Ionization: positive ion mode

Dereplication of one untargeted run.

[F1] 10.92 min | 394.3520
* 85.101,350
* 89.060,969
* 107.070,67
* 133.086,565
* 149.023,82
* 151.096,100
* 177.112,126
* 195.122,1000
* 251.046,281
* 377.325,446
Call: C21H48NO5+; most likely C21H44O5 as [M+NH4]+. No structure assigned. Class: Organooxygen compounds. Estimated probability 0.93.
Assigned peaks: 85.101 C6H13+; 107.070 C4H11O3+; 151.096 C6H15O4+; 195.122 C8H19O5+ loss of C13H29N; 377.325 C21H45O5+ loss of NH3
Structure candidates for C21H44O5 [M+NH4]+, most likely first: 0.13 2-[2-[2-(2-tridecoxyethoxy)ethoxy]ethoxy]ethanol, CCCCCCCCCCCCCOCCOCCOCCOCCO; 0.06 2-[2-[2-(2-tridecan-7-yloxyethoxy)ethoxy]ethoxy]ethanol, CCCCCCC(CCCCCC)OCCOCCOCCOCCO; 0.04 CCCCCCCCCCCC(C)OCCOCCOCCOCCO (in silico); 0.77 something else

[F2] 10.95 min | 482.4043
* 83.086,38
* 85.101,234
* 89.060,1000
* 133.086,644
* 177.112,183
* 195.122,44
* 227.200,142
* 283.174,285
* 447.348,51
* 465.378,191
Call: C25H56NO7+; most likely C25H52O7 as [M+NH4]+. No structure assigned. Estimated probability 0.97.
Assigned peaks: 85.101 C6H13+; 195.122 C8H19O5+; 227.200 C14H27O2+; 283.174 C12H27O7+ loss of C13H29N; 465.378 C25H53O7+ loss of NH3
Structure candidates for C25H52O7 [M+NH4]+, most likely first: 0.30 CCCCCCCCCCCCCOCCOCCOCCOCCOCCOCCO; 0.09 CC(C)CCCCCCCCCCOCCOCCOCCOCCOCCOCCO; 0.61 something else

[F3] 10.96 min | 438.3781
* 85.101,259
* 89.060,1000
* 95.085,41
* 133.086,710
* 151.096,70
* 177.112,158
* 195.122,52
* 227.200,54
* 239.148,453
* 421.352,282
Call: C23H52NO6+; most likely C23H48O6 as [M+NH4]+. No structure assigned. Estimated probability 0.98.
Assigned peaks: 85.101 C6H13+; 95.085 C7H11+; 151.096 C6H15O4+; 195.122 C8H19O5+; 227.200 C14H27O2+; 239.148 C10H23O6+ loss of C13H29N; 421.352 C23H49O6+ loss of NH3
Structure candidates for C23H48O6 [M+NH4]+, most likely first: 0.30 2-[2-[2-[2-(2-tridecoxyethoxy)ethoxy]ethoxy]ethoxy]ethanol, CCCCCCCCCCCCCOCCOCCOCCOCCOCCO; 0.70 something else

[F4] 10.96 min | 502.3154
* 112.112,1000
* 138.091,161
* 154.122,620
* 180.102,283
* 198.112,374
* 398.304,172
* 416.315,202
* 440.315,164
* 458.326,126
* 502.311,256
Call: Ion formula C29H44NO6+; adduct and structure open. Estimated probability 0.97.
Assigned peaks: 112.112 C7H14N+; 138.091 C8H12NO+; 154.122 C9H16NO+; 180.102 C10H14NO2+; 198.112 C10H16NO3+; 398.304 C26H40NO2+ loss of C3H4O4; 416.315 C26H42NO3+ loss of C3H2O3; 440.315 C28H42NO3+ loss of CH2O3; 458.326 C28H44NO4+ loss of CO2; 502.311 C29H44NO6+ precursor

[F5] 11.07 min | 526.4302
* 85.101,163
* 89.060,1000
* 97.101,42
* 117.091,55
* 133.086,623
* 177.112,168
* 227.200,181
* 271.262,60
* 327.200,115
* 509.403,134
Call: C27H60NO8+; most likely C27H56O8 as [M+NH4]+. No structure assigned. Class: Organooxygen compounds. Estimated probability 0.93.
Assigned peaks: 85.101 C6H13+; 97.101 C7H13+; 117.091 C6H13O2+; 227.200 C14H27O2+; 271.262 C17H35O2+; 327.200 C14H31O8+ loss of C13H29N; 509.403 C27H57O8+ loss of NH3
Structure candidates for C27H56O8 [M+NH4]+, most likely first: 0.45 CCCCCCCCCCCCCOCCOCCOCCOCCOCCOCCOCCO; 0.06 CC(C)CCCCCCCCCCOCCOCCOCCOCCOCCOCCOCCO; 0.49 something else

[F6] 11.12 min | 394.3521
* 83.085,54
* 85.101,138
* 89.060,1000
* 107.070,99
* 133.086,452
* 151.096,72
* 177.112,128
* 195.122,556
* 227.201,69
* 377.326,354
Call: C21H48NO5+; most likely C21H44O5 as [M+NH4]+. No structure assigned. Estimated probability 0.94.
Assigned peaks: 83.085 C6H11+; 85.101 C6H13+; 107.070 C4H11O3+; 151.096 C6H15O4+; 195.122 C8H19O5+ loss of C13H29N; 377.326 C21H45O5+ loss of NH3
Structure candidates for C21H44O5 [M+NH4]+, most likely first: 0.13 2-[2-[2-(2-tridecoxyethoxy)ethoxy]ethoxy]ethanol, CCCCCCCCCCCCCOCCOCCOCCOCCO; 0.06 2-[2-[2-(2-tridecan-7-yloxyethoxy)ethoxy]ethoxy]ethanol, CCCCCCC(CCCCCC)OCCOCCOCCOCCO; 0.04 CCCCCCCCCCCC(C)OCCOCCOCCOCCO (in silico); 0.77 something else

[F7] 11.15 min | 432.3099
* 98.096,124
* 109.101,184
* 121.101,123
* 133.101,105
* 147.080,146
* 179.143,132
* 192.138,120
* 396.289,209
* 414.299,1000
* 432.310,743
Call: Ion formula C26H42NO4+; adduct and structure open. Estimated probability 1.00.
Assigned peaks: 98.096 C6H12N+; 109.101 C8H13+; 147.080 C10H11O+; 179.143 C12H19O+; 192.138 C12H18NO+; 396.289 C26H38NO2+ loss of 2 H2O; 414.299 C26H40NO3+ loss of H2O; 432.310 C26H42NO4+ precursor

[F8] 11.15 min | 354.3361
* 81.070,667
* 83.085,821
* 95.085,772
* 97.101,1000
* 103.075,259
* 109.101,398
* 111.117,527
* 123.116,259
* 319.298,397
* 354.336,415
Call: Ion formula C22H44NO2+; adduct and structure open. Estimated probability 0.96.
Assigned peaks: 81.070 C6H9+; 83.085 C6H11+; 95.085 C7H11+; 97.101 C7H13+; 103.075 C5H11O2+; 109.101 C8H13+; 111.117 C8H15+; 123.116 C9H15+; 319.298 C22H39O+ loss of H2O + NH3; 354.336 C22H44NO2+ precursor

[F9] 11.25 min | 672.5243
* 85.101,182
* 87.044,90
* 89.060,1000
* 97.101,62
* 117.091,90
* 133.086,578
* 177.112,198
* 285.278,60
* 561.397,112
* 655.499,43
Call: C34H74NO11+; most likely C34H70O11 as [M+NH4]+. No structure assigned. Estimated probability 0.98.
Assigned peaks: 85.101 C6H13+; 87.044 C4H7O2+; 89.060 C4H9O2+; 97.101 C7H13+; 117.091 C6H13O2+; 177.112 C8H17O4+; 285.278 C18H37O2+; 655.499 C34H71O11+ loss of NH3
Structure candidates for C34H70O11 [M+NH4]+, most likely first: 0.50 CCCCCCCCCCCCCCOCCOCCOCCOCCOCCOCCOCCOCCOCCOCCO; 0.50 something else

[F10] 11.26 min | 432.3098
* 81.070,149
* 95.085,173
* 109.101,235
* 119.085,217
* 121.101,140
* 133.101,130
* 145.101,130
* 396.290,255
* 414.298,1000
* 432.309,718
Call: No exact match. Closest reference: Deoxycholic acid, CC(CCC(=O)O)C1CCC2C3CCC4CC(O)CCC4(C)C3CC(O)C12C ([M+H-H2O]+ 375.2894), shifted by +57.0215 (+C2H3NO). (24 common, 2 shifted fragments) Ion formula C26H42NO4+. The link is tentative.
Assigned peaks: 81.070 C6H9+; 95.085 C7H11+; 109.101 C8H13+; 119.085 C9H11+; 414.298 C26H40NO3+ loss of H2O; 432.309 C26H42NO4+ precursor

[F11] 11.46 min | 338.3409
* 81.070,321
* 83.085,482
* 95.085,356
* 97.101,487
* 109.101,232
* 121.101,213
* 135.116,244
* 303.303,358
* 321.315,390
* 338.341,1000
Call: Ion formula C22H44NO+; adduct and structure open. Estimated probability 1.00.
Assigned peaks: 81.070 C6H9+; 83.085 C6H11+; 95.085 C7H11+; 97.101 C7H13+; 109.101 C8H13+; 135.116 C10H15+; 303.303 C22H39+ loss of H2O + NH3; 321.315 C22H41O+ loss of NH3; 338.341 C22H44NO+ precursor

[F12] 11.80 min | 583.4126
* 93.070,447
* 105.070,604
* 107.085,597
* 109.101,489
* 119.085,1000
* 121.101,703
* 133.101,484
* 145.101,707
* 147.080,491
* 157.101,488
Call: Level 3: related to the [M+H]+ ion of Astaxanthin, CC(C=CC=C(C)C=CC1C(C)C(=O)C(=O)CC1(C)C)=CC=CC=C(C)C=CC=C(C)C=CC1C(C)C(=O)C(=O)CC1(C)C, with +H2 -O (-13.9793 Da). (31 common, 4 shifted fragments) Formula C40H54O3, [M+H]+. Likely change: a carbonyl reduced to CH2. Treat the relationship as a lead only.
Assigned peaks: 93.070 C7H9+; 105.070 C8H9+; 107.085 C8H11+; 109.101 C8H13+; 119.085 C9H11+; 157.101 C12H13+

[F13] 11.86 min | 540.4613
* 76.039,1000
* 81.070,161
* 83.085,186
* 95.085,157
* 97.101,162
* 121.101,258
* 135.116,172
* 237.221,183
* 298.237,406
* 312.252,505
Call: Ion formula C32H62NO5+; adduct and structure open. Estimated probability 1.00.
Assigned peaks: 76.039 C2H6NO2+; 81.070 C6H9+; 83.085 C6H11+; 95.085 C7H11+; 97.101 C7H13+; 135.116 C10H15+; 237.221 C16H29O+; 298.237 C17H32NO3+; 312.252 C18H34NO3+

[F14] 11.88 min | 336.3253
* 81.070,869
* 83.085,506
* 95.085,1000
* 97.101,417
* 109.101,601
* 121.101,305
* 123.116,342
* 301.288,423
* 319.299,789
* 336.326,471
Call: Ion formula C22H42NO+; adduct and structure open. Estimated probability 0.99.
Assigned peaks: 81.070 C6H9+; 83.085 C6H11+; 95.085 C7H11+; 97.101 C7H13+; 109.101 C8H13+; 123.116 C9H15+; 301.288 C22H37+ loss of H2O + NH3; 319.299 C22H39O+ loss of NH3; 336.326 C22H42NO+ precursor

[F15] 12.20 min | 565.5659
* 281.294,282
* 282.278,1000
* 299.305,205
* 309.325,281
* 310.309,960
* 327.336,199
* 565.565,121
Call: Ion formula C36H73N2O2+; adduct and structure open. Estimated probability 1.00.
Assigned peaks: 281.294 C18H37N2+; 282.278 C18H36NO+; 299.305 C18H39N2O+; 309.325 C20H41N2+; 310.309 C20H40NO+; 327.336 C20H43N2O+; 565.565 C36H73N2O2+ precursor

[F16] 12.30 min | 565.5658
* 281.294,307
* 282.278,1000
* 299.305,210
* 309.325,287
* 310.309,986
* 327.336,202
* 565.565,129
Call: Ion formula C36H73N2O2+; adduct and structure open. Estimated probability 1.00.
Assigned peaks: 281.294 C18H37N2+; 282.278 C18H36NO+; 299.305 C18H39N2O+; 309.325 C20H41N2+; 310.309 C20H40NO+; 327.336 C20H43N2O+; 565.565 C36H73N2O2+ precursor

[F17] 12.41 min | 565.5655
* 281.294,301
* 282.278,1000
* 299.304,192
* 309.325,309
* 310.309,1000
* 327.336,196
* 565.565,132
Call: Ion formula C36H73N2O2+; adduct and structure open. Estimated probability 1.00.
Assigned peaks: 281.294 C18H37N2+; 282.278 C18H36NO+; 299.304 C18H39N2O+; 309.325 C20H41N2+; 310.309 C20H40NO+; 327.336 C20H43N2O+; 565.565 C36H73N2O2+ precursor

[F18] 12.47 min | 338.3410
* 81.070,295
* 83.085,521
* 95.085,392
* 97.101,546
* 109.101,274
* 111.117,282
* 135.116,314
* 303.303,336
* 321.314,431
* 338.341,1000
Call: Ion formula C22H44NO+; adduct and structure open. Class: Fatty Acyls. May be an in-source fragment. Estimated probability 1.00.
Assigned peaks: 81.070 C6H9+; 83.085 C6H11+; 95.085 C7H11+; 97.101 C7H13+; 109.101 C8H13+; 111.117 C8H15+; 135.116 C10H15+; 303.303 C22H39+ loss of H2O + NH3; 321.314 C22H41O+ loss of NH3; 338.341 C22H44NO+ precursor

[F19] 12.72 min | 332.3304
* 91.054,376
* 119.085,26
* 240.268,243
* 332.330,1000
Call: Benzyl-dimethyl-tetradecylammonium, CCCCCCCCCCCCCC[N+](C)(C)Cc1ccccc1 or a close isomer (C23H42N, [M]+). Estimated probability 0.99.
Assigned peaks: 91.054 C7H7+; 119.085 C9H11+; 240.268 C16H34N+ loss of C7H8; 332.330 C23H42N+ precursor
Structure candidates for C23H42N [M]+, most likely first: 0.99 Benzyl-dimethyl-tetradecylammonium, CCCCCCCCCCCCCC[N+](C)(C)Cc1ccccc1; 0.01 something else

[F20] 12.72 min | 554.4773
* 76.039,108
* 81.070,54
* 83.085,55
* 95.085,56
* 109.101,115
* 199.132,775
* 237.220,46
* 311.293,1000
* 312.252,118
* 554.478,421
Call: Ion formula C33H64NO5+; adduct and structure open. Estimated probability 0.99.
Assigned peaks: 76.039 C2H6NO2+; 81.070 C6H9+; 83.085 C6H11+; 95.085 C7H11+; 109.101 C8H13+; 199.132 C11H19O3+; 311.293 C20H39O2+; 312.252 C18H34NO3+; 554.478 C33H64NO5+ precursor

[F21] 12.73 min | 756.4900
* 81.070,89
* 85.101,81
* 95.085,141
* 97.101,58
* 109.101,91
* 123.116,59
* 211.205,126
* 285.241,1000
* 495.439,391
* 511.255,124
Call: [M+NH4]+ of SQDG 14:0_14:0, C37H70O12S (rule-based lipid annotation).
Assigned peaks: 81.070 C6H9+; 85.101 C6H13+; 95.085 C7H11+; 97.101 C7H13+; 109.101 C8H13+; 123.116 C9H15+; 211.205 C14H27O+; 285.241 C17H33O3+; 495.439 C31H59O4+; 511.255 C23H43O10S+

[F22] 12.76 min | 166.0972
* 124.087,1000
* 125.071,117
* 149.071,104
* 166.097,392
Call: C8H12N3O+; most likely C8H11N3O as [M+H]+. No structure assigned. Estimated probability 0.84.
Assigned peaks: 124.087 C6H10N3+ loss of C2H2O; 125.071 C6H9N2O+ loss of C2H3N; 149.071 C8H9N2O+ loss of NH3; 166.097 C8H12N3O+ precursor

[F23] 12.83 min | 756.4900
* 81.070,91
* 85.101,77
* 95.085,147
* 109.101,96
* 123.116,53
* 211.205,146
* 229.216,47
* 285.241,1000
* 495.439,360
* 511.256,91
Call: Lipid: SQDG 14:0_14:0 (C37H70O12S, [M+NH4]+).
Assigned peaks: 81.070 C6H9+; 85.101 C6H13+; 95.085 C7H11+; 109.101 C8H13+; 123.116 C9H15+; 211.205 C14H27O+; 229.216 C14H29O2+; 285.241 C17H33O3+; 495.439 C31H59O4+; 511.256 C23H43O10S+

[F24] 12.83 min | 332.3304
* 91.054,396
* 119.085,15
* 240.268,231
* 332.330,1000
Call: Benzyl-dimethyl-tetradecylammonium, CCCCCCCCCCCCCC[N+](C)(C)Cc1ccccc1 or a close isomer (C23H42N, [M]+). Class: Benzene and substituted derivatives. Estimated probability 0.99.
Assigned peaks: 91.054 C7H7+; 240.268 C16H34N+ loss of C7H8; 332.330 C23H42N+ precursor
Structure candidates for C23H42N [M]+, most likely first: 0.99 Benzyl-dimethyl-tetradecylammonium, CCCCCCCCCCCCCC[N+](C)(C)Cc1ccccc1; 0.01 something else

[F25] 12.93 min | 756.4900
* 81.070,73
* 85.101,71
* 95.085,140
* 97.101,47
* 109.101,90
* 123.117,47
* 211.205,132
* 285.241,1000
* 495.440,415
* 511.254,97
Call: sulfoquinovosyldiacylglycerol; SQDG 14:0_14:0; C37H70O12S; [M+NH4]+. The spectrum gives chain length, not branching or attachment site.
Assigned peaks: 81.070 C6H9+; 85.101 C6H13+; 95.085 C7H11+; 97.101 C7H13+; 109.101 C8H13+; 123.117 C9H15+; 211.205 C14H27O+; 285.241 C17H33O3+; 495.440 C31H59O4+; 511.254 C23H43O10S+

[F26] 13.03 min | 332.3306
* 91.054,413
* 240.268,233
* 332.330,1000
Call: Benzyl-dimethyl-tetradecylammonium, CCCCCCCCCCCCCC[N+](C)(C)Cc1ccccc1 or a close isomer (C23H42N, [M]+). Class: Benzene and substituted derivatives. Estimated probability 0.99.
Assigned peaks: 91.054 C7H7+; 240.268 C16H34N+ loss of C7H8; 332.330 C23H42N+ precursor
Structure candidates for C23H42N [M]+, most likely first: 0.99 Benzyl-dimethyl-tetradecylammonium, CCCCCCCCCCCCCC[N+](C)(C)Cc1ccccc1; 0.01 something else

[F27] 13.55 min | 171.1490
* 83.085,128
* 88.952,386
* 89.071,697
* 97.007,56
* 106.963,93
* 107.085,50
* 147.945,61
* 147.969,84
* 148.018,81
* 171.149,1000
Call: C9H19N2O+; most likely C9H18N2O as [M+H]+. No structure assigned. Estimated probability 0.93.
Assigned peaks: 83.085 C6H11+ loss of C3H8N2O; 89.071 C3H9N2O+ loss of C6H10; 107.085 C8H11+ loss of CH8N2O; 171.149 C9H19N2O+ precursor

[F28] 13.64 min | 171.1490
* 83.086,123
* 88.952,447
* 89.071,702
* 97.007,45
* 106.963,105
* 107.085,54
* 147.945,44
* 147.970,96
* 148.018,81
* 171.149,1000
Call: C9H19N2O+; most likely C9H18N2O as [M+H]+. No structure assigned. Estimated probability 0.94.
Assigned peaks: 83.086 C6H11+ loss of C3H8N2O; 89.071 C3H9N2O+ loss of C6H10; 107.085 C8H11+ loss of CH8N2O; 171.149 C9H19N2O+ precursor

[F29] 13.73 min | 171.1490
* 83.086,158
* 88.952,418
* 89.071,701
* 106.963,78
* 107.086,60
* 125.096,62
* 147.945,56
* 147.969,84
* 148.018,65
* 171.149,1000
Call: C9H19N2O+; most likely C9H18N2O as [M+H]+. No structure assigned. Estimated probability 0.94.
Assigned peaks: 83.086 C6H11+ loss of C3H8N2O; 89.071 C3H9N2O+ loss of C6H10; 107.086 C8H11+ loss of CH8N2O; 125.096 C8H13O+ loss of CH6N2; 171.149 C9H19N2O+ precursor

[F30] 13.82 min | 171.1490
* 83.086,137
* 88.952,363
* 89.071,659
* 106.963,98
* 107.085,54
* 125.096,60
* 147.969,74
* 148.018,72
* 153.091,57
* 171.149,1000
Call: C9H19N2O+; most likely C9H18N2O as [M+H]+. No structure assigned. Estimated probability 0.94.
Assigned peaks: 83.086 C6H11+ loss of C3H8N2O; 89.071 C3H9N2O+ loss of C6H10; 107.085 C8H11+ loss of CH8N2O; 125.096 C8H13O+ loss of CH6N2; 171.149 C9H19N2O+ precursor

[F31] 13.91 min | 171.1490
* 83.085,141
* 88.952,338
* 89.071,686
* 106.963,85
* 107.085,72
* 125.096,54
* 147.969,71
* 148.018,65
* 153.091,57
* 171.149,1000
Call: C9H19N2O+; most likely C9H18N2O as [M+H]+. No structure assigned. Estimated probability 0.94.
Assigned peaks: 83.085 C6H11+ loss of C3H8N2O; 89.071 C3H9N2O+ loss of C6H10; 107.085 C8H11+ loss of CH8N2O; 125.096 C8H13O+ loss of CH6N2; 171.149 C9H19N2O+ precursor

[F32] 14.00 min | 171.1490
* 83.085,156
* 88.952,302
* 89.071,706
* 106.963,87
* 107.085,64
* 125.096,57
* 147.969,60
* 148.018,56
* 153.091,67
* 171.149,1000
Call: C9H19N2O+; most likely C9H18N2O as [M+H]+. No structure assigned. Estimated probability 0.95.
Assigned peaks: 83.085 C6H11+ loss of C3H8N2O; 89.071 C3H9N2O+ loss of C6H10; 107.085 C8H11+ loss of CH8N2O; 125.096 C8H13O+ loss of CH6N2; 171.149 C9H19N2O+ precursor

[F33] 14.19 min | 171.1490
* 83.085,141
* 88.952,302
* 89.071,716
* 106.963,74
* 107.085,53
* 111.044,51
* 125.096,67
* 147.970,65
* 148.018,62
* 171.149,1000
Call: C9H19N2O+; most likely C9H18N2O as [M+H]+. No structure assigned. Estimated probability 0.95.
Assigned peaks: 83.085 C6H11+ loss of C3H8N2O; 89.071 C3H9N2O+ loss of C6H10; 107.085 C8H11+ loss of CH8N2O; 125.096 C8H13O+ loss of CH6N2; 171.149 C9H19N2O+ precursor

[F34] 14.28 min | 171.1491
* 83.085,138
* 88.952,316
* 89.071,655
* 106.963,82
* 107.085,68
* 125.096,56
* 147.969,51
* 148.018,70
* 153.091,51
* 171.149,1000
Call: C9H19N2O+; most likely C9H18N2O as [M+H]+. No structure assigned. Estimated probability 0.94.
Assigned peaks: 83.085 C6H11+ loss of C3H8N2O; 89.071 C3H9N2O+ loss of C6H10; 107.085 C8H11+ loss of CH8N2O; 125.096 C8H13O+ loss of CH6N2; 171.149 C9H19N2O+ precursor

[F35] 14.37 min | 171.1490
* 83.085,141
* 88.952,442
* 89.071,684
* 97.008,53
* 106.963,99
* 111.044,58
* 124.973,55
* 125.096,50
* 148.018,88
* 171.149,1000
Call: C9H19N2O+; most likely C9H18N2O as [M+H]+. No structure assigned. Estimated probability 0.94.
Assigned peaks: 83.085 C6H11+ loss of C3H8N2O; 89.071 C3H9N2O+ loss of C6H10; 125.096 C8H13O+ loss of CH6N2; 171.149 C9H19N2O+ precursor

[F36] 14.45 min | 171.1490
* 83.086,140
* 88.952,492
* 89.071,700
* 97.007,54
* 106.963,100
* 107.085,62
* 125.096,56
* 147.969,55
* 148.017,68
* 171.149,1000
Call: C9H19N2O+; most likely C9H18N2O as [M+H]+. No structure assigned. Estimated probability 0.94.
Assigned peaks: 83.086 C6H11+ loss of C3H8N2O; 89.071 C3H9N2O+ loss of C6H10; 107.085 C8H11+ loss of CH8N2O; 125.096 C8H13O+ loss of CH6N2; 171.149 C9H19N2O+ precursor

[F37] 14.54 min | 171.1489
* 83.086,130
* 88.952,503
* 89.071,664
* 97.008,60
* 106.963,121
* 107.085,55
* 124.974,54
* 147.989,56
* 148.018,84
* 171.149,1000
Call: C9H19N2O+; most likely C9H18N2O as [M+H]+. No structure assigned. Estimated probability 0.94.
Assigned peaks: 83.086 C6H11+ loss of C3H8N2O; 89.071 C3H9N2O+ loss of C6H10; 107.085 C8H11+ loss of CH8N2O; 171.149 C9H19N2O+ precursor

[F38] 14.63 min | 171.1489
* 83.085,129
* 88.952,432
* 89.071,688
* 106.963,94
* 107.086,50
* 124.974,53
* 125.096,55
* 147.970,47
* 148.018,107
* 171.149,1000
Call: C9H19N2O+; most likely C9H18N2O as [M+H]+. No structure assigned. Estimated probability 0.94.
Assigned peaks: 83.085 C6H11+ loss of C3H8N2O; 89.071 C3H9N2O+ loss of C6H10; 107.086 C8H11+ loss of CH8N2O; 125.096 C8H13O+ loss of CH6N2; 171.149 C9H19N2O+ precursor

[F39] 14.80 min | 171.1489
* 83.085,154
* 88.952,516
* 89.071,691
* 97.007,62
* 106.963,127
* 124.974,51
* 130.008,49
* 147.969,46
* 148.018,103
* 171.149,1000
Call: C9H19N2O+; most likely C9H18N2O as [M+H]+. No structure assigned. Estimated probability 0.94.
Assigned peaks: 83.085 C6H11+ loss of C3H8N2O; 89.071 C3H9N2O+ loss of C6H10; 171.149 C9H19N2O+ precursor

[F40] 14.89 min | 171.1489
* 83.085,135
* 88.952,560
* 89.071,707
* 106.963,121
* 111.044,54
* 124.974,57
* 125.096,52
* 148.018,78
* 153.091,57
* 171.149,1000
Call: C9H19N2O+; most likely C9H18N2O as [M+H]+. No structure assigned. Estimated probability 0.94.
Assigned peaks: 83.085 C6H11+ loss of C3H8N2O; 89.071 C3H9N2O+ loss of C6H10; 125.096 C8H13O+ loss of CH6N2; 171.149 C9H19N2O+ precursor

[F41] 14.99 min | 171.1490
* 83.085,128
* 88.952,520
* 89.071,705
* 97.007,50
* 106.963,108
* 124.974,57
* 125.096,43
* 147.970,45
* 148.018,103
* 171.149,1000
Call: C9H19N2O+; most likely C9H18N2O as [M+H]+. No structure assigned. Estimated probability 0.94.
Assigned peaks: 83.085 C6H11+ loss of C3H8N2O; 89.071 C3H9N2O+ loss of C6H10; 125.096 C8H13O+ loss of CH6N2; 171.149 C9H19N2O+ precursor
